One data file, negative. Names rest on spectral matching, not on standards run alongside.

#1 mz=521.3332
521.333 [100] C26H49O10- precursor
71.014 [40] C3H3O2-
59.014 [38] C2H3O2-
101.024 [26] C4H5O3-
85.029 [22] C4H5O2-
57.035 [18] C3H5O-
73.029 [15] C3H5O2-
113.024 [14] C5H5O3-
89.024 [10] C3H5O3-
83.014 [9] C4H3O2-
161.046 [8] C6H9O5-
99.045 [7] C5H7O2-
99.009 [5] C4H3O3-
359.280 [5] C20H39O5-
Interpretation: Likely formula C26H50O10 ([M-H]-, ion C26H49O10-). Energy setting: 27.5.

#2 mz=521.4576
279.233 [100] C18H31O2-
241.217 [57] C15H29O2-
Interpretation: Ion formula C33H61O4-; adduct and structure open. Energy setting: 27.5.

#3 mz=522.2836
152.996 [100] C3H6O5P-
78.959 [69] O3P-
435.252 [32] C21H40O7P- (C3H5NO2 lost)
522.284 [6] C24H45NO9P- precursor
96.970 [5] H2O4P-
61.988 [3]
281.248 [3]
171.006 [2] C3H8O6P-
150.980 [2]
Interpretation: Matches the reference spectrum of LPS 18:1: C24H46NO9P, ion [M-H]-. Belongs to lysophosphatidylserine. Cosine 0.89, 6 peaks. Energy setting: 27.5.

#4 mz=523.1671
59.014 [100] C2H3O2-
71.014 [77] C3H3O2-
89.024 [62] C3H5O3-
323.099 [55] C12H19O10-
463.146 [52] C19H27O13- (C2H4O2 lost)
101.024 [47] C4H5O3-
113.024 [27] C5H5O3-
124.016 [27] C6H4O3-•
119.035 [27] C4H7O4-
125.024 [27] C6H5O3-
85.029 [23] C4H5O2-
221.067 [14] C8H13O7-
179.056 [14] C6H11O6-
73.029 [13] C3H5O2-
Interpretation: Ion formula C21H31O15-; adduct and structure open. Energy setting: 27.5.

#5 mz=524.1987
146.082 [100] C6H12NO3-
380.157 [100] C15H26NO10-
524.199 [52] C21H34NO14- precursor
71.014 [51] C3H3O2-
422.168 [32]
59.014 [29] C2H3O2-
308.135 [16] C12H22NO8-
101.024 [14] C4H5O3-
57.034 [10] C3H5O-
113.024 [10] C5H5O3-
88.040 [9] C3H6NO2-
71.050 [9] C4H7O-
89.024 [9] C3H5O3-
73.029 [7] C3H5O2-
Interpretation: Ion formula C21H34NO14-; adduct and structure open. Energy setting: 27.5.

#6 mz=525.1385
165.056 [100] C9H9O3-
150.032 [85] C8H6O3-•
525.138 [15] C21H30ClO13- precursor
61.988 [14]
323.099 [7] C12H19O10-
359.076 [7] C18H15O8-
138.056 [5]
59.014 [5] C2H3O2-
89.025 [5] C3H5O3-
71.014 [5] C3H3O2-
135.045 [2]
139.060 [2]
489.162 [2]
122.037 [2]
Interpretation: Tentative composition C21H30ClO13-. Energy setting: 27.5.

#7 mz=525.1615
209.046 [100] C10H9O5-
167.035 [84] C8H7O4-
146.082 [55]
162.032 [46] C9H6O3-•
507.150 [38] C24H27O12- (H2O lost)
145.030 [37] C9H5O2-
123.045 [36] C7H7O2-
161.024 [34] C9H5O3-
269.067 [32] C12H13O7-
88.040 [31]
218.104 [23]
71.014 [21] C3H3O2-
59.014 [20] C2H3O2-
166.027 [20] C8H6O4-•
Interpretation: Likely formula C24H30O13 ([M-H]-, ion C24H29O13-). Class: Tannins. Energy setting: 27.5.
Chance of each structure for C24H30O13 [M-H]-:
  COc1cc(C(=O)OCC2OC(OCC(O)C(O)c3ccc(O)c(OC)c3)C(O)C(O)C2O)ccc1O, p=0.13
  COc1cc(C(=O)OCC2OC(OC(CO)C(O)c3ccc(O)c(OC)c3)C(O)C(O)C2O)ccc1O (in silico), p=0.04
  none of these, p=0.83

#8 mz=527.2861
527.287 [100] C27H43O10- precursor
277.218 [79] C18H29O2-
85.030 [22] C4H5O2-
75.009 [20] C2H3O3-
59.014 [19] C2H3O2-
113.024 [19] C5H5O3-
71.014 [16] C3H3O2-
249.062 [14] C9H13O8-
99.009 [13] C4H3O3-
87.008 [9] C3H3O3-
72.993 [5] C2HO3-
152.996 [4]
61.988 [4]
95.014 [3] C5H3O2-
Interpretation: Likely formula C27H44O10 ([M-H]-, ion C27H43O10-). Energy setting: 27.5.
Chance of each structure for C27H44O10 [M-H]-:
  CCC=CCC=CCC=CCCCCCCCC(=O)OCC(O)COC1OC(C(=O)O)C(O)C(O)C1O (in silico), p=0.15
  CCC=CCC=CCC=CCCCCCCCC(=O)OCC(CO)OC1OC(C(=O)O)C(O)C(O)C1O (in silico), p=0.03
  none of these, p=0.82

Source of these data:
Source given for the study: Triticum aestivum
MS platform: Q Exactive
Data set: Reference metabolome of Triticum aestivum, several tissues, redundant spectra removed
